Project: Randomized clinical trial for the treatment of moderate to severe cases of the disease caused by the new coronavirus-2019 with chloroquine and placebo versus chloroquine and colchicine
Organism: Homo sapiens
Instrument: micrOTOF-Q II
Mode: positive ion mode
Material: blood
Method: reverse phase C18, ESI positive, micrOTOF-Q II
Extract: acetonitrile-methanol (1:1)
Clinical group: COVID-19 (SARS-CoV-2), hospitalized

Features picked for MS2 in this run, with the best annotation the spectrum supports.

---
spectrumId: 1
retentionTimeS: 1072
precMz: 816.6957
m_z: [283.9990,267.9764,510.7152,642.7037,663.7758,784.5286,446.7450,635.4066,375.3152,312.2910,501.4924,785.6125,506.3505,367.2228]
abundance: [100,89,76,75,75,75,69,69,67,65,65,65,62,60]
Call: No confident match or formula.

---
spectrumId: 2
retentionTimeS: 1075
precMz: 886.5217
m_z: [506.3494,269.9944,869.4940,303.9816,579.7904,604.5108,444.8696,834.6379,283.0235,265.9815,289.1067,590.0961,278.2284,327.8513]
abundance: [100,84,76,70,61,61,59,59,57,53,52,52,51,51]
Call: Not annotated.

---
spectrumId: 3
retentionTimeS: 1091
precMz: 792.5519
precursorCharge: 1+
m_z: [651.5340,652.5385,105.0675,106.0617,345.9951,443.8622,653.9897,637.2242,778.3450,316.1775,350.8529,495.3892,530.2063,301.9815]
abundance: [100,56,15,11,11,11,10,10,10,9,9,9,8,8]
ion: ["C43H71O4+","C39H75NO4P+",null,null,null,null,null,null,null,null,null,null,null,null]
Call: phosphatidylethanolamine; PE 40:6; C45H78NO8P; [M+H]+.

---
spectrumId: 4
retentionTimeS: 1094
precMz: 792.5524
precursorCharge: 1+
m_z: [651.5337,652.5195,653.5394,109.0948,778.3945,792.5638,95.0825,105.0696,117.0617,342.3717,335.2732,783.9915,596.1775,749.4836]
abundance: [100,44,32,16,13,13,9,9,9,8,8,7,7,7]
ion: ["C43H71O4+",null,null,null,null,null,null,"C8H9+",null,"C22H48NO+",null,null,null,null]
Call: phosphatidylethanolamine; PE 40:6; C45H78NO8P; [M+H]+.

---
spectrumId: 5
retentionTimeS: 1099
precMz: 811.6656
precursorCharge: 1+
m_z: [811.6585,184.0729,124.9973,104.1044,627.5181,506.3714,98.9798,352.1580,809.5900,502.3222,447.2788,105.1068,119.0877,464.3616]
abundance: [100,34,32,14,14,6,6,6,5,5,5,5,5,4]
ion: ["C47H92N2O6P+ (precursor)","C5H15NO4P+","C4HN2O3+",null,"C36H72N2O4P+",null,null,null,null,null,null,null,null,null]
Call: Lipid: SM 42:3;O2 (C47H91N2O6P, [M+H]+).

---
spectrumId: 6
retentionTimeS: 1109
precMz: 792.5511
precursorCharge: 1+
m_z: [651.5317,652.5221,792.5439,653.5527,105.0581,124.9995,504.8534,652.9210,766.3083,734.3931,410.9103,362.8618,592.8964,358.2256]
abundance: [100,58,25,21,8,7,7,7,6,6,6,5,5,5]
ion: ["C43H71O4+",null,"C45H79NO8P+ (precursor)","C43H73O4+",null,null,null,null,null,null,null,null,null,null]
Call: PE 40:6, C45H78NO8P, [M+H]+; phosphatidylethanolamine by its class-specific fragments.

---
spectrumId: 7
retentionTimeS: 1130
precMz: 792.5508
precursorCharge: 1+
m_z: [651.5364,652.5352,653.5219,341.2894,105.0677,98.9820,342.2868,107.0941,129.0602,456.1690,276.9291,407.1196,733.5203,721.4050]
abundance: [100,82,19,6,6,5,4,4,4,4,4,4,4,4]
ion: ["C43H71O4+","C39H75NO4P+","C39H74O5P+",null,null,null,null,null,null,null,null,null,null,null]
Call: PE 40:6, C45H78NO8P, [M+H]+; phosphatidylethanolamine by its class-specific fragments.

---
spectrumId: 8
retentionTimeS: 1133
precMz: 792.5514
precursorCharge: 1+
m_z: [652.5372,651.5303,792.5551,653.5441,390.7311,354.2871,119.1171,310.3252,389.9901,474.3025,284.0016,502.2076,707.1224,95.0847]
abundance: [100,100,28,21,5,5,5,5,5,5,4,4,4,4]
ion: ["C39H75NO4P+",null,"C45H79NO8P+ (precursor)",null,null,null,null,null,null,null,null,null,null,"C7H11+"]
Call: Fragments are those of a phosphatidylethanolamine. Mass fits PE 40:6, C45H78NO8P, as [M+H]+.

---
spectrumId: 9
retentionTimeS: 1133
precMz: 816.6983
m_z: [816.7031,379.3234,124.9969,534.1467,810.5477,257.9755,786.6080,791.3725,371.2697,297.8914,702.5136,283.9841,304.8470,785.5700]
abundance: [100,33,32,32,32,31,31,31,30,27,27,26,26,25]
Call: Not annotated.

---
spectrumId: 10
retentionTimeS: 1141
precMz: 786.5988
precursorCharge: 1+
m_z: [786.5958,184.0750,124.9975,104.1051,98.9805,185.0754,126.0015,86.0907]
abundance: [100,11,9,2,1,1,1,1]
ion: ["C44H85NO8P+ (precursor)","C12H10NO+",null,"C5H14NO+",null,null,null,null]
Call: Lipid: PC 36:2 (C44H84NO8P, [M+H]+).

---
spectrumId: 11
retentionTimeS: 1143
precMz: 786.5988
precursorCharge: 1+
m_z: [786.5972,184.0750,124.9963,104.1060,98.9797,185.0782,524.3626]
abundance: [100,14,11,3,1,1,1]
ion: ["C44H85NO8P+ (precursor)","C12H10NO+",null,"C5H14NO+",null,null,null]
Call: PC 36:2, C44H84NO8P, [M+H]+; phosphatidylcholine by its class-specific fragments.

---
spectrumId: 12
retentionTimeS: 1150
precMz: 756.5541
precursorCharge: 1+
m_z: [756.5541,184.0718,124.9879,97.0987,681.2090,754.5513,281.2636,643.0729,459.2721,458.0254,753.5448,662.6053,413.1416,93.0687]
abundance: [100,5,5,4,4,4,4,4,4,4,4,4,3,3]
ion: ["C42H79NO8P+ (precursor)","C5H15NO4P+",null,null,null,null,null,null,null,null,null,null,null,"C7H9+"]
Call: Level 3: PC 34:3 | C42H78NO8P | [M+H]+. Only the total of carbons and double bonds is known.

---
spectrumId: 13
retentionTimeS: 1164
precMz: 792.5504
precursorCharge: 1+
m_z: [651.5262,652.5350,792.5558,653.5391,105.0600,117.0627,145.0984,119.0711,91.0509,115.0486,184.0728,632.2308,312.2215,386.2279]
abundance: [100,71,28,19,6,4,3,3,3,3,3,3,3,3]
ion: [null,"C39H75NO4P+","C45H79NO8P+ (precursor)",null,null,null,null,null,null,null,null,null,null,null]
Call: PE 40:6, C45H78NO8P, [M+H]+; phosphatidylethanolamine by its class-specific fragments.

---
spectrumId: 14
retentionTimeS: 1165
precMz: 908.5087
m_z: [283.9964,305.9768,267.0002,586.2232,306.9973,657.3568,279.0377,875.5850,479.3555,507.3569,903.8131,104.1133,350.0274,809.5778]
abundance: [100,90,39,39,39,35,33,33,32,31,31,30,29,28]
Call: No annotation.

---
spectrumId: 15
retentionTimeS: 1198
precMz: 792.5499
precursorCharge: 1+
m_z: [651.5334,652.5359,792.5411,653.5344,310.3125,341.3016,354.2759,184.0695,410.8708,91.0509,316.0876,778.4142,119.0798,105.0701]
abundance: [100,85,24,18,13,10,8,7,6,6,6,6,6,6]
ion: ["C43H71O4+","C39H75NO4P+",null,null,"C20H40NO+","C21H41O3+",null,null,null,null,null,null,null,"C8H9+"]
Call: The ion is C45H79NO8P+. Likely class: Glycerophospholipids. (p = 0.95)

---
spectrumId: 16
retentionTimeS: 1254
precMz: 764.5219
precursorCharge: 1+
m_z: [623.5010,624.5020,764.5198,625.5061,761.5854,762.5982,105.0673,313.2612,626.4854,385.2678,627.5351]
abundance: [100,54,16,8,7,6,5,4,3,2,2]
ion: ["C41H67O4+",null,"C43H75NO8P+ (precursor)",null,null,null,null,null,null,null,null]
Call: PE 38:6, C43H74NO8P, [M+H]+; phosphatidylethanolamine by its class-specific fragments.

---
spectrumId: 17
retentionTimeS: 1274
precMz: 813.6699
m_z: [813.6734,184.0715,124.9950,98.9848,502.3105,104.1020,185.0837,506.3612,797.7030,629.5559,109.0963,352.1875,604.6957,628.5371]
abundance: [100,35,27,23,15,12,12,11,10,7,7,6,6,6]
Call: No confident match or formula.

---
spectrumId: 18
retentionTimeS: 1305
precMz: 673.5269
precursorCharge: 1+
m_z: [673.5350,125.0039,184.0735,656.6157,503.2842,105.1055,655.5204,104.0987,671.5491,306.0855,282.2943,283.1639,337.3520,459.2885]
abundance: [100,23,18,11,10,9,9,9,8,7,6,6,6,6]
ion: [null,null,null,null,null,null,"C37H72N2O5P+ loss of H2O",null,null,null,null,null,null,"C24H44O6P+"]
Call: Lipid: SM 32:2;O2 (C37H73N2O6P, [M+H]+).

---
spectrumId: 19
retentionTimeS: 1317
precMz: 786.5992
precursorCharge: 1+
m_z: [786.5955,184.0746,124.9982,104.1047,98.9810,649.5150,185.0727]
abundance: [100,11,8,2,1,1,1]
ion: ["C44H85NO8P+ (precursor)","C12H10NO+","C2H6O4P+",null,null,null,null]
Call: Lipid: PC 36:2 (C44H84NO8P, [M+H]+).

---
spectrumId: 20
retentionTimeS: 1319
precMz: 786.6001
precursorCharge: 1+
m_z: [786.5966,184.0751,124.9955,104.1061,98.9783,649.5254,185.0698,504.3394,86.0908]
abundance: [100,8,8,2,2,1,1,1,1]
ion: ["C44H85NO8P+ (precursor)","C12H10NO+",null,"C5H14NO+",null,null,null,"C26H51NO6P+",null]
Call: [M+H]+ of PC 36:2, C44H84NO8P (rule-based lipid annotation).

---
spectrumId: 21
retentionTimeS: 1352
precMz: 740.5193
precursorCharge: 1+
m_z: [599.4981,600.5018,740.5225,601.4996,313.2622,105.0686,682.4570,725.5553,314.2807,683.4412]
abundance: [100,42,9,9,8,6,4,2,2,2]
ion: ["C39H67O4+",null,"C41H75NO8P+ (precursor)",null,null,"C8H9+",null,null,null,null]
Call: PE 36:4, C41H74NO8P, [M+H]+; phosphatidylethanolamine by its class-specific fragments. Sum composition; the individual chains are not resolved.

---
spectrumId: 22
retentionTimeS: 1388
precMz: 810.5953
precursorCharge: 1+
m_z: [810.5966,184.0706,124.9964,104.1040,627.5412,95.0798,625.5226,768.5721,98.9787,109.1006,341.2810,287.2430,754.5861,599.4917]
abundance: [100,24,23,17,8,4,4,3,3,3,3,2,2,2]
ion: ["C46H85NO8P+ (precursor)",null,null,null,null,null,"C41H69O4+",null,null,"C8H13+","C24H37O+",null,null,null]
Call: phosphatidylcholine; PC 38:4; C46H84NO8P; [M+H]+.

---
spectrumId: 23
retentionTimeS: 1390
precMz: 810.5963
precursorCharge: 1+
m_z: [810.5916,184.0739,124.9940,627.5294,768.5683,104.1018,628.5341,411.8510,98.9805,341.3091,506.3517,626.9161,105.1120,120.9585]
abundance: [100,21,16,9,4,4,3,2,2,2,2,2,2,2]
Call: [M+H]+ of PC 38:4, C46H84NO8P (rule-based lipid annotation). Only the total of carbons and double bonds is known.

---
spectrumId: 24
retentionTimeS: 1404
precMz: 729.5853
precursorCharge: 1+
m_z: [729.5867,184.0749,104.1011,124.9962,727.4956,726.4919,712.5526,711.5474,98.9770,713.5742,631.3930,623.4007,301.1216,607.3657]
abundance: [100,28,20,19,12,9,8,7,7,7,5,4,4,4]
ion: ["C41H82N2O6P+ (precursor)","C12H10NO+",null,"C4HN2O3+",null,null,null,null,null,null,null,null,null,null]
Call: Lipid: SM 36:2;O2 (C41H81N2O6P, [M+H]+).

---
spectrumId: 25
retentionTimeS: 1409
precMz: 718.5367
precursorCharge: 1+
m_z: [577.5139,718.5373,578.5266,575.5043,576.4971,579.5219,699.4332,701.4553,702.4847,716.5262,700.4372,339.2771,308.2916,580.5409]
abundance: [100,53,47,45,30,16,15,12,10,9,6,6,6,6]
ion: ["C37H69O4+","C39H77NO8P+ (precursor)","C33H73NO4P+","C37H67O4+","C36H66NO4+",null,null,null,null,null,null,null,"C20H38NO+",null]
Call: Lipid: PE 34:1 (C39H76NO8P, [M+H]+).

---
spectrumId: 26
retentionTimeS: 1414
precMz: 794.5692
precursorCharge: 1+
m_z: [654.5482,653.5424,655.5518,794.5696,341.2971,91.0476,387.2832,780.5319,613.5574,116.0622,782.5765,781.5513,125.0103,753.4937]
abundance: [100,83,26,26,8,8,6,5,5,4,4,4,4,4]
ion: [null,null,null,"C45H81NO8P+ (precursor)",null,null,null,null,"C41H73O3+",null,null,null,null,null]
Call: Lipid: PE 40:5 (C45H80NO8P, [M+H]+).

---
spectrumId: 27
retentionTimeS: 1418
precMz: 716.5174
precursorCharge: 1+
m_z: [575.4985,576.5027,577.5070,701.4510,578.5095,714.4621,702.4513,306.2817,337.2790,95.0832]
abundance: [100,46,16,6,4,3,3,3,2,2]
ion: ["C37H67O4+",null,null,null,null,null,null,null,null,null]
Call: PE 34:2, C39H74NO8P, [M+H]+; phosphatidylethanolamine by its class-specific fragments.

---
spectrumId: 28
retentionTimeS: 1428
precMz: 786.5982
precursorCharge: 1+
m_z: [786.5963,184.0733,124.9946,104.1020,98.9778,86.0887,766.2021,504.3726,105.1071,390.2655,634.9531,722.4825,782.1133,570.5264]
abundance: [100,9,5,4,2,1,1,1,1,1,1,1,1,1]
ion: ["C44H85NO8P+ (precursor)",null,null,null,null,null,null,null,null,"C23H36NO4+",null,null,null,null]
Call: Lipid: PC 36:2 (C44H84NO8P, [M+H]+).

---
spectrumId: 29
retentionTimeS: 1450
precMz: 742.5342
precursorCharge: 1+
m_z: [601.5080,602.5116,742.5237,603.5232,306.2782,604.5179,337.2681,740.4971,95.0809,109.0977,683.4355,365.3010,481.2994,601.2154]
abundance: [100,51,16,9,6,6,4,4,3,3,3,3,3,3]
ion: [null,"C38H68NO4+",null,null,"C20H36NO+",null,null,null,null,null,null,null,null,null]
Call: Ion C41H77NO8P+, likely [M+H]+ of C41H76NO8P; structure open. Likely class: Glycerophospholipids. (p = 0.94)

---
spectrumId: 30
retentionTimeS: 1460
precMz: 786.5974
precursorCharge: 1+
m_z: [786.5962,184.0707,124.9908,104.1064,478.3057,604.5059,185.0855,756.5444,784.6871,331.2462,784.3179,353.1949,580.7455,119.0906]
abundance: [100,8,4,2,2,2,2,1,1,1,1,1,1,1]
ion: ["C44H85NO8P+ (precursor)",null,null,"C5H14NO+",null,null,null,"C42H79NO8P+ loss of C2H6",null,"C18H35O5+",null,null,null,null]
Call: Fragments are those of a phosphatidylcholine. Mass fits PC 36:2, C44H84NO8P, as [M+H]+.
